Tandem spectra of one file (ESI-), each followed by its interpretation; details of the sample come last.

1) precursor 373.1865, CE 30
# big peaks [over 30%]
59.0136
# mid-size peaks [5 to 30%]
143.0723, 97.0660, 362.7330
Main product ions: 97.0660 C6H9O-, 59.0136 C2H3O2-. The ion is C18H29O8-. Estimated probability 0.97. Retention time: 10.8 min.

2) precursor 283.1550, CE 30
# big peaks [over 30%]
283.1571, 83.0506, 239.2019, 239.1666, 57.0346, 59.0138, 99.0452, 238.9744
Peaks explained: 99.0452 C5H7O2-, 83.0506 C5H7O-, 59.0138 C2H3O2-, 57.0346 C3H5O-. The ion is C15H23O5-. Estimated probability 1.00. Retention time: 10.8 min.

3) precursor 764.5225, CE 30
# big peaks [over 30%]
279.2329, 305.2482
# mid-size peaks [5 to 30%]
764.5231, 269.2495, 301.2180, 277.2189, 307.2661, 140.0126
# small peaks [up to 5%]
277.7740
Level 3: PE 18:2_20:3 | C43H76NO8P | [M-H]-. Retention time: 10.8 min.

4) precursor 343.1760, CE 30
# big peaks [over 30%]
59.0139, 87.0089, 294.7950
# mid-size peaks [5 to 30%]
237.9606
Peaks explained: 87.0089 C3H3O3-, 59.0139 C2H3O2-. The ion is C17H27O7-. Estimated probability 0.92. Retention time: 10.8 min.

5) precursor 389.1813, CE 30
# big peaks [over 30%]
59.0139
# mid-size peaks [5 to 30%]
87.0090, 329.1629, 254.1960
Fragment formulas: 87.0090 C3H3O3-, 59.0139 C2H3O2-. The ion is C18H29O9-. Estimated probability 0.97. Retention time: 10.8 min.

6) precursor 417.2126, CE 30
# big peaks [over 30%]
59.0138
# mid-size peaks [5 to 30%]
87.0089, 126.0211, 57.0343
Main product ions: 87.0089 C3H3O3-, 59.0138 C2H3O2-, 57.0343 C3H5O-. The ion is C20H33O9-. Estimated probability 0.97. Retention time: 10.8 min.

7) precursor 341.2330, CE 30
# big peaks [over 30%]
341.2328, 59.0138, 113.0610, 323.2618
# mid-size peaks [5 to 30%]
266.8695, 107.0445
Assigned ions: 113.0610 C6H9O2-, 59.0138 C2H3O2-. The ion is C19H33O5-. Estimated probability 0.92. Retention time: 10.9 min.

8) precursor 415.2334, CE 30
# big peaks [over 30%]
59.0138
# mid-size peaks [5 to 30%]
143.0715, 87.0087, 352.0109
Main product ions: 143.0715 C7H11O3-, 87.0087 C3H3O3-, 59.0138 C2H3O2-. The ion is C21H35O8-. Estimated probability 0.98. Retention time: 10.8 min.

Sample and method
Organism: Caenorhabditis elegans
Instrument: Thermo Orbitrap ID-X Tribrid
Preparation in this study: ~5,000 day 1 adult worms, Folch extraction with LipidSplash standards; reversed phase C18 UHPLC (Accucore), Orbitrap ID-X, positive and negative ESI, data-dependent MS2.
Method: negative mode lipidomics, C18
Genotype: wild type
Material: whole worms (day 1 adults)
Medium: NGM plates with OP50, 51 mM NaCl
Time: day 1 adult
Project: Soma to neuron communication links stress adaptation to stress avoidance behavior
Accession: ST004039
